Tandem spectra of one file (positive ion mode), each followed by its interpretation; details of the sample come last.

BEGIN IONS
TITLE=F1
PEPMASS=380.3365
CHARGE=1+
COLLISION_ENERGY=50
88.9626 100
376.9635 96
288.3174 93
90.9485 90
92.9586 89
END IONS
Not annotated. tR 1198 s.

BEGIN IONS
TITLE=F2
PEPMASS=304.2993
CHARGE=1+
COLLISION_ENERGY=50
91.0541 100 C7H7+
304.2994 66 precursor
58.0650 37 C3H8N+
212.2370 24 C14H30N+ loss of C7H8
132.0807 2
END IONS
Benzododecinium, CCCCCCCCCCCC[N+](C)(C)Cc1ccccc1 or a close isomer (C21H38N, [M]+). Class: Benzene and substituted derivatives. (p = 0.97). tR 1200 s.
Candidates for C21H38N [M]+, with the chance of each: Benzododecinium, CCCCCCCCCCCC[N+](C)(C)Cc1ccccc1: 0.97; none of these: 0.03

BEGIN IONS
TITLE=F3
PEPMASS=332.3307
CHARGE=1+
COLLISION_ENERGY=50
91.0541 100 C7H7+
332.3308 83 precursor
58.0650 42 C3H8N+
240.2683 27 C16H34N+ loss of C7H8
57.0697 1
END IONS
Benzyl-dimethyl-tetradecylammonium, CCCCCCCCCCCCCC[N+](C)(C)Cc1ccccc1 or a close isomer (C23H42N, [M]+). Class: Benzene and substituted derivatives. (p = 0.97). tR 1199 s.
Candidates for C23H42N [M]+, with the chance of each: Benzyl-dimethyl-tetradecylammonium, CCCCCCCCCCCCCC[N+](C)(C)Cc1ccccc1: 0.97; none of these: 0.03

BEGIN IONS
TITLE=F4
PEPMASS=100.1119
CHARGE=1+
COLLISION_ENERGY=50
100.1121 100 precursor
83.0856 35 C6H11+ loss of NH3
55.0542 26 C4H7+ loss of C2H7N
56.9263 12
END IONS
The ion is C6H14N+. (p = 1.00). tR 1197 s.

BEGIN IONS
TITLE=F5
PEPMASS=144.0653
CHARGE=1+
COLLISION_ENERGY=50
144.0659 100 precursor
98.0601 75 C5H8NO+ loss of CH2O2
72.0807 54 C4H10N+ loss of C2O3
126.0550 52 C6H8NO2+ loss of H2O
60.9567 40
61.0352 40
END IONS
C6H10NO3+; most likely C6H9NO3 as [M+H]+. No structure assigned. (p = 0.78). tR 1196 s.
Candidates for C6H9NO3 [M+H]+, with the chance of each: 5,6-dimethylmorpholine-2,3-dione, CC1NC(=O)C(=O)OC1C: 0.18; none of these: 0.82

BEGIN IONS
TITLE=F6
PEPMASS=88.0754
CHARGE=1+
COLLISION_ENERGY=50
88.0757 100 precursor
70.0653 55 C4H8N+ loss of H2O
43.0178 23 C2H3O+ loss of C2H7N
43.0542 17 C3H7+ loss of CH3NO
77.9278 12
85.9642 12
41.9752 11
END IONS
C4H10NO+; most likely C4H9NO as [M+H]+. No structure assigned. (p = 0.91). tR 1200 s.
Candidates for C4H9NO [M+H]+, with the chance of each: 3-aminobutan-2-one, CC(=O)C(C)N: 0.18; none of these: 0.82

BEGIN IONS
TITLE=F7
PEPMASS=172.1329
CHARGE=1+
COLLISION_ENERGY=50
109.1011 100 C8H13+ loss of CH5NO2
67.0543 96 C5H7+
124.1289 44
71.9184 41
54.0267 39
END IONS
The ion is C9H18NO2+. (p = 0.99). tR 1195 s.

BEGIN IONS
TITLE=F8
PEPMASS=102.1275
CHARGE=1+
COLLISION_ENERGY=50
102.1276 100 precursor
74.0963 17 C4H12N+ loss of C2H4
46.0650 7 C2H8N+ loss of C4H8
58.0649 6 C3H8N+ loss of C3H8
43.9809 3
92.9112 3
END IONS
The ion is C6H16N+. Class: Organonitrogen compounds. (p = 1.00). tR 1195 s.

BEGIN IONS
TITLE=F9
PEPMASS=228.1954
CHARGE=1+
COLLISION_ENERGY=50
95.0857 100 C7H11+
60.0806 53 C3H10N+
188.0065 42
END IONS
The ion is C13H26NO2+. (p = 0.99). tR 1198 s.

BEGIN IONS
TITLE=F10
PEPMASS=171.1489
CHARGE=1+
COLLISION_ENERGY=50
72.0445 100 C3H6NO+ loss of C6H13N
46.0652 75 C2H8N+
89.0712 55 C3H9N2O+ loss of C6H10
55.0542 52 C4H7+
171.1496 46 precursor
41.0320 20
127.9206 20
END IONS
C9H18N2O, seen as [M+H]+; assigned to 3-Cyclohexyl-1,1-dimethylurea, CN(C)C(=O)NC1CCCCC1. Class: Organic carbonic acids and derivatives. (p = 0.90). tR 1196 s.
Candidates for C9H18N2O [M+H]+, with the chance of each: 3-Cyclohexyl-1,1-dimethylurea, CN(C)C(=O)NC1CCCCC1: 0.90; none of these: 0.10

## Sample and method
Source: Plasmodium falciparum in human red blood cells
Acquired on: Thermo Orbitrap Exploris 240
Strain: PfD7-GFP
Time: 12 h
Health: infected
Material: red blood cells
Dose: 41 µM
Run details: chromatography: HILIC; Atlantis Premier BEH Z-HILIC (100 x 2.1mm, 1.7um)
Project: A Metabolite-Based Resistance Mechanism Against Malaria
